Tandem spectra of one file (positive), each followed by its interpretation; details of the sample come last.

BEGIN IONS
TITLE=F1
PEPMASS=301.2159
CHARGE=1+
91.0546 133 C7H7+
105.0703 206 C8H9+
109.1016 130 C8H13+
119.0855 186 C9H11+
131.0863 140
143.0854 280
145.1017 203
157.1015 288
159.1170 128 C12H15+
169.1022 159
171.1169 151
173.0960 156 C12H13O+
183.1173 136
197.1331 240
215.1437 313 C15H19O+ (loss of C5H10O)
283.2061 246 C20H27O+ (loss of H2O)
299.2007 270
301.2165 999 C20H29O2+ (precursor)
END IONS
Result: The ion is C20H29O2+. RT = 607 s

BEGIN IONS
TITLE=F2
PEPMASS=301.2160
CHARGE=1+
81.0700 144 C6H9+
105.0702 185 C8H9+
109.1016 141 C8H13+
119.0857 190 C9H11+
131.0860 219
133.1014 139 C10H13+
143.0859 175
145.1013 185
157.1014 307
159.1171 174 C12H15+
161.0964 132
169.1013 175
173.0963 187 C12H13O+
197.1330 189
215.1435 385 C15H19O+ (loss of C5H10O)
283.2059 300 C20H27O+ (loss of H2O)
299.2004 233
301.2165 999 C20H29O2+ (precursor)
END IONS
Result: The ion is C20H29O2+. RT = 608 s

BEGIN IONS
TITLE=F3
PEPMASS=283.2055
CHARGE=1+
91.0539 86 C7H7+
105.0702 105 C8H9+
109.1015 86 C8H13+
119.0850 75 C9H11+
131.0856 79
143.0856 192
145.1008 98
155.0845 125
157.1004 267
167.0846 87 C13H11+
169.1010 145
179.0858 57
183.1163 128
185.1319 59
197.1325 235
199.1119 69 C14H15O+ (loss of C6H12)
209.1318 67 C16H17+ (loss of C4H10O)
283.2048 999 C20H27O+ (precursor)
END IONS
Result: The ion is C20H27O+. RT = 612 s

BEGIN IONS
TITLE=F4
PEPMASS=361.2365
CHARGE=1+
81.0694 161 C6H9+
105.0700 144 C8H9+
107.0856 169 C8H11+
109.1012 999 C8H13+
119.0852 112 C9H11+
121.1011 110 C9H13+
131.0853 151
143.0862 122
145.1012 154
157.1007 150
169.1010 112
173.0954 129 C12H13O+
183.1165 109
213.1265 126 C15H17O+
283.2059 173 C20H27O+ (loss of C2H6O3)
301.2139 158 C20H29O2+ (loss of C2H4O2)
359.2193 127
361.2354 132 C22H33O4+ (precursor)
END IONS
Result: The ion is C22H33O4+. RT = 619 s

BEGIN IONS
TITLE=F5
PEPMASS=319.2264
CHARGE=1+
81.0701 311 C6H9+
97.0648 529 C6H9O+
105.0701 400 C8H9+
107.0856 277 C8H11+
109.1012 454 C8H13+
111.1169 257 C8H15+
119.0858 366 C9H11+
129.0699 239 C10H9+
131.0855 327
133.1017 245 C10H13+
143.0857 378
145.1013 278
157.1011 381
185.0963 244
199.1120 400
283.2055 999 C20H27O+ (loss of 2 H2O)
301.2161 682 C20H29O2+ (loss of H2O)
319.2269 350 C20H31O3+ (precursor)
END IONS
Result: The ion is C20H31O3+. RT = 625 s

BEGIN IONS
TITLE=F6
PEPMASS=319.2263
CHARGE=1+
69.0698 246 C5H9+
81.0699 254 C6H9+
91.0541 247 C7H7+
97.0650 500 C6H9O+
105.0700 416 C8H9+
107.0855 255 C8H11+
109.1015 402 C8H13+
111.1169 249 C8H15+
119.0858 348 C9H11+
131.0860 353
143.0855 405
145.1012 292
157.1013 302
185.0958 228
199.1117 340
283.2060 999 C20H27O+ (loss of 2 H2O)
301.2162 633 C20H29O2+ (loss of H2O)
319.2273 337 C20H31O3+ (precursor)
END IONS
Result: The ion is C20H31O3+. RT = 626 s

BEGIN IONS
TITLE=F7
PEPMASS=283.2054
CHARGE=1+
105.0701 97 C8H9+
109.1011 73 C8H13+
119.0859 68 C9H11+
129.0698 89 C10H9+
131.0856 83
143.0855 236
145.1015 79
155.0855 71
157.1011 148
169.1007 103
171.1163 74
183.1161 69
185.0965 102 C13H13O+ (loss of C7H14)
197.1328 148
199.1119 176 C14H15O+ (loss of C6H12)
209.1323 80 C16H17+ (loss of C4H10O)
265.1952 115 C20H25+ (loss of H2O)
283.2057 999 C20H27O+ (precursor)
END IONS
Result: The ion is C20H27O+. May be an in-source fragment of F5. RT = 626 s

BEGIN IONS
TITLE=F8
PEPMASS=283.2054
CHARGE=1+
91.0544 64 C7H7+
105.0700 109 C8H9+
119.0855 71 C9H11+
129.0699 97 C10H9+
143.0856 209
145.1013 80
155.0857 82
157.1015 139
169.1013 108
171.1175 63
181.1014 70 C14H13+
183.1169 76
185.0960 112 C13H13O+ (loss of C7H14)
197.1326 114
199.1128 167
209.1326 73 C16H17+ (loss of C4H10O)
265.1953 130 C20H25+ (loss of H2O)
283.2059 999 C20H27O+ (precursor)
END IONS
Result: The ion is C20H27O+. RT = 628 s

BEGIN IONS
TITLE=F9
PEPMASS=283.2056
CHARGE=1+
91.0540 80 C7H7+
105.0701 107 C8H9+
129.0695 127 C10H9+
131.0860 102
143.0855 254
145.1011 82
155.0856 116
157.1014 172
169.1015 90
171.1170 85
181.1015 80 C14H13+
183.1167 92
185.0963 123 C13H13O+ (loss of C7H14)
197.1328 113
199.1117 150 C14H15O+ (loss of C6H12)
209.1329 87 C16H17+ (loss of C4H10O)
265.1954 132 C20H25+ (loss of H2O)
283.2059 999 C20H27O+ (precursor)
END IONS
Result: The ion is C20H27O+. RT = 629 s

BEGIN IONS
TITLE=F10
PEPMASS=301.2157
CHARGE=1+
81.0700 94 C6H9+
93.0703 93 C7H9+
105.0704 167 C8H9+
109.1017 136 C8H13+
119.0854 169 C9H11+
121.0653 98 C8H9O+
131.0856 141
143.0856 159
145.1012 162
157.1013 197
159.1174 115 C12H15+
169.1011 111
171.1169 118
197.1328 107
215.1434 210 C15H19O+ (loss of C5H10O)
283.2061 158 C20H27O+ (loss of H2O)
299.2012 119
301.2163 999 C20H29O2+ (precursor)
END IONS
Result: The ion is C20H29O2+. RT = 635 s

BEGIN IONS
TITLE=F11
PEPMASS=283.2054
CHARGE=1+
91.0543 45 C7H7+
105.0704 50 C8H9+
109.1016 31 C8H13+
127.1121 52 C8H15O+
129.0702 76 C10H9+
143.0856 175
155.0851 115
157.1012 184
159.1158 42 C12H15+
167.0862 67
169.1012 157
171.1170 43
182.1092 100 C14H14+•
185.1316 44
197.1327 297
209.1315 57 C16H17+ (loss of C4H10O)
281.1903 53
283.2054 999 C20H27O+ (precursor)
END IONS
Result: The ion is C20H27O+. Likely class: Prenol lipids. RT = 641 s

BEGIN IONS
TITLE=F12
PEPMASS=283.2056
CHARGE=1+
81.0701 31 C6H9+
105.0701 52 C8H9+
127.1115 68 C8H15O+
129.0701 54 C10H9+
143.0856 131
155.0857 92
157.1011 169
167.0862 75
169.1007 131
171.1159 51
183.1165 93
185.1311 47
197.1330 243
209.1319 49 C16H17+ (loss of C4H10O)
281.1888 54
283.2051 999 C20H27O+ (precursor)
END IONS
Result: The ion is C20H27O+. RT = 642 s

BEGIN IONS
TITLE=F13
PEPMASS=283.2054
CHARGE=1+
91.0539 45 C7H7+
105.0698 57 C8H9+
127.1113 66 C8H15O+
129.0697 68 C10H9+
143.0852 131
155.0866 94
157.1015 223
159.1176 39
167.0866 84
169.1013 146
182.1092 123 C14H14+•
197.1324 252
209.1325 53 C16H17+ (loss of C4H10O)
227.1440 36
281.1920 60
283.2057 999 C20H27O+ (precursor)
END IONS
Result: The ion is C20H27O+. Likely class: Prenol lipids. RT = 644 s

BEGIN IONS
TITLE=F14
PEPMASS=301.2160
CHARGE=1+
91.0544 116 C7H7+
105.0699 210 C8H9+
109.1009 151 C8H13+
119.0857 145 C9H11+
127.1112 115 C8H15O+
131.0858 145
143.0852 197
145.1008 247
157.1013 309
159.0800 115 C11H11O+
161.0958 110
169.1011 133
171.1158 148
183.1167 115
197.1325 174
215.1425 238 C15H19O+ (loss of C5H10O)
299.2001 282
301.2154 999 C20H29O2+ (precursor)
END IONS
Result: The ion is C20H29O2+. RT = 649 s

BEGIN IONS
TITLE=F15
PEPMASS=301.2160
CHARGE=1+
81.0700 110 C6H9+
93.0699 104 C7H9+
105.0700 166 C8H9+
109.1009 151 C8H13+
119.0847 116 C9H11+
131.0847 102
133.1012 110 C10H13+
143.0851 175
145.1010 219
157.1009 272
159.1164 127 C12H15+
171.1177 141
183.1157 107
197.1324 131
215.1427 233 C15H19O+ (loss of C5H10O)
283.2050 149 C20H27O+ (loss of H2O)
299.2005 270
301.2153 999 C20H29O2+ (precursor)
END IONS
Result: The ion is C20H29O2+. RT = 670 s

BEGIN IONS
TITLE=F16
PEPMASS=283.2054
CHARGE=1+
105.0701 132 C8H9+
109.1006 96 C8H13+
119.0861 97 C9H11+
129.0698 132 C10H9+
143.0854 491
145.1018 128
155.0846 93
157.1011 250
159.1171 89 C12H15+
169.1012 127
171.1168 91
183.1165 150
185.1329 88
195.1179 111
197.1331 123
201.1280 86 C14H17O+ (loss of C6H10)
265.1947 176 C20H25+ (loss of H2O)
283.2058 999 C20H27O+ (precursor)
END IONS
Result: The ion is C20H27O+. RT = 731 s

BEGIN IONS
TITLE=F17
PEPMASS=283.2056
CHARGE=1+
105.0705 129 C8H9+
109.1011 116 C8H13+
119.0858 134 C9H11+
128.0626 131 C10H8+•
131.0866 141
143.0858 526
145.1019 112
155.0854 130
157.1013 237
159.1170 109 C12H15+
169.1012 136
183.1169 147
185.1320 121
195.1178 121
197.1335 136
209.1333 108
265.1957 175 C20H25+ (loss of H2O)
283.2061 999 C20H27O+ (precursor)
END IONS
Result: The ion is C20H27O+. RT = 732 s

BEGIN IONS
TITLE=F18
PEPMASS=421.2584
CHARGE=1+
81.0698 223 C6H9+
93.0697 152 C7H9+
105.0704 189 C8H9+
109.1015 999 C8H13+
119.0856 151 C9H11+
131.0860 132
143.0855 370
145.1012 199
147.1166 140 C11H15+
157.1012 194
159.1167 161 C12H15+
173.1324 136 C13H17+
185.1326 134
199.1490 127
209.1324 208 C16H17+
265.1949 291
283.2056 734 C20H27O+
301.2165 634 C20H29O2+
END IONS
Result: Tentative composition C24H37O6+. RT = 734 s

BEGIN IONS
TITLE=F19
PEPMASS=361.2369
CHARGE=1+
69.0695 167 C5H9+
81.0701 237 C6H9+
93.0701 180 C7H9+
95.0855 163 C7H11+
105.0696 227 C8H9+
109.1013 999 C8H13+
119.0852 171 C9H11+
131.0856 212
143.0853 203
145.1010 190
157.1008 215
183.1160 140
185.0963 152 C13H13O+
199.1119 200 C14H15O+
265.1947 184 C20H25+ (loss of C2H8O4)
283.2052 365 C20H27O+ (loss of C2H6O3)
299.1999 229 C20H27O2+ (loss of C2H6O2)
301.2153 428 C20H29O2+ (loss of C2H4O2)
END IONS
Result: The ion is C22H33O4+. RT = 752 s

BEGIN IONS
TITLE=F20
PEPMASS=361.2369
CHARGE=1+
81.0702 204 C6H9+
93.0701 144 C7H9+
95.0857 158 C7H11+
105.0696 216 C8H9+
107.0851 150 C8H11+
109.1014 999 C8H13+
119.0858 195 C9H11+
131.0865 147
143.0860 247
145.1011 192
157.1014 202
171.1176 133
183.1178 157
199.1118 160 C14H15O+
265.1960 131
283.2060 336 C20H27O+ (loss of C2H6O3)
299.2009 222 C20H27O2+ (loss of C2H6O2)
301.2159 366 C20H29O2+ (loss of C2H4O2)
END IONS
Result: The ion is C22H33O4+. RT = 753 s

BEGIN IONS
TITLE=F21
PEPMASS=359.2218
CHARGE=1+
67.0541 95 C5H7+
81.0694 153 C6H9+
93.0699 132 C7H9+
107.0855 159 C8H11+
109.1012 999 C8H13+
119.0851 179 C9H11+
143.0862 111
147.0804 283 C10H11O+
156.1376 95
159.0804 130 C11H11O+
161.0958 98
171.0798 110 C12H11O+
173.0957 157 C12H13O+
199.1114 268 C14H15O+
201.1273 186 C14H17O+
281.1902 269 C20H25O+ (loss of C2H6O3)
299.2003 341 C20H27O2+ (loss of C2H4O2)
359.2211 124 C22H31O4+ (precursor)
END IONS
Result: The ion is C22H31O4+. RT = 803 s

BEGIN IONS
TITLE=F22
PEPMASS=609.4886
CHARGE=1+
95.0853 23
109.1011 27
125.1327 48 C9H17+
135.1170 90 C10H15+
149.1325 44 C11H17+
177.1636 78 C13H21+
181.1225 41 C11H17O2+
189.1642 32
203.1789 36
259.2418 768 C19H31+
269.2275 30
287.2370 124 C20H31O+
305.2473 999 C20H33O2+
609.4848 27 C40H65O4+ (precursor)
END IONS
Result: The ion is C40H65O4+. RT = 958 s

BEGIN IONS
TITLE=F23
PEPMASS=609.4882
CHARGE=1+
95.0857 37
109.1013 35
135.1174 104 C10H15+
149.1329 54 C11H17+
177.1638 84 C13H21+
259.2425 801 C19H31+
287.2379 133 C20H31O+
305.2476 999 C20H33O2+
609.4867 32 C40H65O4+ (precursor)
END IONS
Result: The ion is C40H65O4+. RT = 961 s

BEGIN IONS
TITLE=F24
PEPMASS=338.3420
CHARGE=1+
69.0698 79 C5H9+
81.0701 79 C6H9+
83.0857 163 C6H11+
85.1017 33 C6H13+
93.0701 52 C7H9+
95.0856 90 C7H11+
97.1014 138 C7H13+
100.0756 73 C5H10NO+
107.0856 53 C8H11+
109.1011 51 C8H13+
111.0807 49 C7H11O+
114.0918 64 C6H12NO+
121.1013 63 C9H13+
125.0966 32 C8H13O+
135.1171 58 C10H15+
303.3046 75 C22H39+ (loss of H2O + NH3)
321.3151 183 C22H41O+ (loss of NH3)
338.3416 999 C22H44NO+ (precursor)
END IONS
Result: Tentative: FA 22:1 amide (C22H43NO, [M+H]+). Double-bond position and branching are not determined. Compound class: fatty acid amide. RT = 1132 s

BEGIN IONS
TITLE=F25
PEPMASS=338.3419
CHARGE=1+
69.0698 81 C5H9+
81.0700 79 C6H9+
83.0857 168 C6H11+
86.0602 35 C4H8NO+
93.0702 58 C7H9+
95.0858 100 C7H11+
97.1015 143 C7H13+
100.0760 76 C5H10NO+
107.0857 51 C8H11+
109.1010 56 C8H13+
111.0807 62 C7H11O+
114.0918 56 C6H12NO+
121.1016 61 C9H13+
135.1171 61 C10H15+
149.1326 42 C11H17+
303.3052 69 C22H39+ (loss of H2O + NH3)
321.3153 168 C22H41O+ (loss of NH3)
338.3416 999 C22H44NO+ (precursor)
END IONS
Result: Level 3: C22H43NO | [M+H]+ | FA 22:1 amide or isomer. Compound class: fatty acid amide. RT = 1148 s

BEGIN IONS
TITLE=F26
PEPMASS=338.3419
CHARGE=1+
69.0700 95 C5H9+
81.0698 88 C6H9+
83.0855 175 C6H11+
86.0599 50 C4H8NO+
95.0856 96 C7H11+
97.1011 144 C7H13+
100.0759 84 C5H10NO+
109.1013 67 C8H13+
111.0802 60 C7H11O+
114.0916 65 C6H12NO+
121.1014 70 C9H13+
125.0959 35 C8H13O+
135.1168 48 C10H15+
149.1329 32 C11H17+
198.1852 21 C12H24NO+
303.3041 67 C22H39+ (loss of H2O + NH3)
321.3148 183 C22H41O+ (loss of NH3)
338.3410 999 C22H44NO+ (precursor)
END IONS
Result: [M+H]+ of C22H43NO. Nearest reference: FA 22:1 amide; the fit is partial. (fatty acid amide). RT = 1150 s

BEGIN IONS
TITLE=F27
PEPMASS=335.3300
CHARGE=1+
69.0702 446 C5H9+
83.0857 999 C6H11+
95.0860 759 C7H11+
97.1014 904 C7H13+
111.0808 412 C7H11O+
121.1018 502 C9H13+
135.1166 443 C10H15+
END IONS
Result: Tentative composition C23H43O+. RT = 1153 s

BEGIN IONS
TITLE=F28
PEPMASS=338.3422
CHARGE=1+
69.0699 95 C5H9+
81.0702 86 C6H9+
83.0861 197 C6H11+
86.0604 50 C4H8NO+
95.0859 122 C7H11+
97.1016 152 C7H13+
100.0758 65 C5H10NO+
109.1013 66 C8H13+
114.0914 89 C6H12NO+
125.0967 36 C8H13O+
135.1175 68 C10H15+
142.1231 32 C8H16NO+
163.1484 21 C12H19+
226.2173 22
254.2478 22 C16H32NO+ (loss of C6H12)
303.3047 65 C22H39+ (loss of H2O + NH3)
321.3158 164 C22H41O+ (loss of NH3)
338.3417 999 C22H44NO+ (precursor)
END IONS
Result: C22H43NO, [M+H]+: FA 22:1 amide or an isomer (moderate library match). Belongs to fatty acid amide. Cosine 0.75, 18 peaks. RT = 1163 s

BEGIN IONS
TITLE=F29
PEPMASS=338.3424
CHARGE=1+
69.0702 82 C5H9+
81.0702 54 C6H9+
83.0860 156 C6H11+
95.0861 101 C7H11+
97.1015 135 C7H13+
100.0761 64 C5H10NO+
109.1014 57 C8H13+
111.1176 59
121.1017 53 C9H13+
135.1170 46 C10H15+
149.1326 35 C11H17+
156.1391 18
170.1547 19
212.2022 18
240.2339 21
303.3055 50 C22H39+ (loss of H2O + NH3)
321.3155 153 C22H41O+ (loss of NH3)
338.3419 999 C22H44NO+ (precursor)
END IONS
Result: Tentative: FA 22:1 amide (C22H43NO, [M+H]+). Compound class: fatty acid amide. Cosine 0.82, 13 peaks. RT = 1165 s

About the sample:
Acquired on: impact II
Preparation in this study: Organic extracts (MeOH; BuOH and EtOAc fractions of Dichothrix) analyzed by LC-MS/MS on a Bruker impact II.
Run type: standard
Material: dictyol B acetate
Title: Sea Urchin Feeding studies
Keywords: cyanobacteria, algae, sea urchin, molassamide, dictyol B
